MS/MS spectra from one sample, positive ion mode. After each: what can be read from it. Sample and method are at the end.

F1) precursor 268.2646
strong (>30%): 95.082 109.101 [C8H13+ loss of C9H21NO] 123.116 [C9H15+ loss of C8H19NO]
medium (5-30%): 91.051 93.068 [C7H9+ loss of C10H25NO] 97.097 107.084 [C8H11+ loss of C9H23NO] 111.116 [C8H15+ loss of C9H19NO] 121.100 [C9H13+ loss of C8H21NO] 125.130 135.116 [C10H15+ loss of C7H19NO] 137.130 [C10H17+ loss of C7H17NO]
weak (<5%): 113.095 [C7H13O+ loss of C10H21N] 268.261 [C17H34NO+ (precursor)]
ID: Composition C17H34NO+; not identified further. Confidence 0.93. Retention time: 1157 s.

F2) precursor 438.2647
strong (>30%): 285.190 320.222 421.240 [C22H38NaO4S+ loss of NH3]
medium (5-30%): 95.082 105.072 [C5H13S+] 107.089 109.098 121.100 286.194 302.215 [C16H32NO2S+ loss of C6H9NaO2] 303.203 321.228 422.232 [C21H37NNaO4S+ loss of CH4] 436.294
ID: Ion C22H41NNaO4S+; neutral C22H41NO4S, RDBE 3; structure open. Retention time: 1092 s.

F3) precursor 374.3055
strong (>30%): 339.265 [C24H35O+ loss of H2O + NH3] 356.292 [C24H38NO+ loss of H2O]
medium (5-30%): 91.048 92.045 95.088 105.068 [C8H9+] 107.086 [C8H11+] 109.099 [C8H13+] 119.081 120.043 [C7H6NO+] 321.255 [C24H33+ loss of 2 H2O + NH3] 340.272 357.291 374.303 [C24H40NO2+ (precursor)]
ID: Composition C24H40NO2+; not identified further. Likely class: Steroids and steroid derivatives. Confidence 0.99. Retention time: 1061 s.

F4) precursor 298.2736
strong (>30%): 95.083 105.069 [C8H9+ loss of C10H27NO2] 109.102 [C8H13+ loss of C10H23NO2] 263.235 [C18H31O+ loss of H2O + NH3] 280.262 [C18H34NO+ loss of H2O]
medium (5-30%): 100.075 [C5H10NO+ loss of C13H26O] 107.083 111.112 114.095 119.083 121.101 [C9H13+ loss of C9H23NO2] 123.115 [C9H15+ loss of C9H21NO2] 264.237 282.286
ID: Composition C18H36NO2+; not identified further. Confidence 0.95. Retention time: 1262 s.

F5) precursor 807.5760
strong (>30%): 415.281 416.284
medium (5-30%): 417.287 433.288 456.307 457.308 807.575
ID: Composition C48H80NaO8+; not identified further. Likely class: Steroids and steroid derivatives. Confidence 0.97. Retention time: 1220 s.

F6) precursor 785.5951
strong (>30%): 357.279 [C24H37O2+] 358.280
medium (5-30%): 339.267 [C24H35O+] 359.283 375.290 [C24H39O3+] 376.293 785.593 [C48H81O8+ (precursor)]
ID: Composition C48H81O8+; not identified further. Likely class: Steroids and steroid derivatives. Confidence 1.00. Retention time: 1220 s.
Possible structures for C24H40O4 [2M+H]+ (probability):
  ChenoDeoxyCholic acid, CC(CCC(=O)O)C1CCC2C3C(O)CC4CC(O)CCC4(C)C3CCC12C (30%)
  Hyodeoxycholic acid, CC(CCC(=O)O)C1CCC2C3CC(O)C4CC(O)CCC4(C)C3CCC12C (6%)
  other (64%)

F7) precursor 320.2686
strong (>30%): 303.241 [C19H31N2O+ loss of NH3] 320.268 [C19H34N3O+ (precursor)]
medium (5-30%): 122.081 123.090 [C7H11N2+ loss of C12H23NO] 304.247
weak (<5%): 108.068 121.074 [C7H9N2+ loss of C12H25NO] 135.093 [C8H11N2+ loss of C11H23NO] 275.245 [C18H31N2+ loss of CH3NO]
ID: Likely formula C19H33N3O ([M+H]+, ion C19H34N3O+). Confidence 0.84. Retention time: 1136 s.

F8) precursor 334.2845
strong (>30%): 334.285 [C20H36N3O+ (precursor)]
medium (5-30%): 136.099 137.107 [C8H13N2+ loss of C12H23NO] 317.259 [C20H33N2O+ loss of NH3] 318.262
weak (<5%): 109.073 122.083 135.092 [C8H11N2+ loss of C12H25NO] 138.108 149.107 [C9H13N2+ loss of C11H23NO] 289.263 [C19H33N2+ loss of CH3NO] 332.273
ID: Ion C20H36N3O+; neutral C20H35N3O, RDBE 5; structure open. Retention time: 1151 s.

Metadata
Species: Bacteria (unidentified marine isolate)
MS platform: micrOTOF-Q II
Sample metadata: insecticidal activity class: C; extract: ethyl acetate; method: C18 reverse phase, ESI positive, micrOTOF-Q II; material: bacterial culture extract; medium: A1 liquid medium
Dataset: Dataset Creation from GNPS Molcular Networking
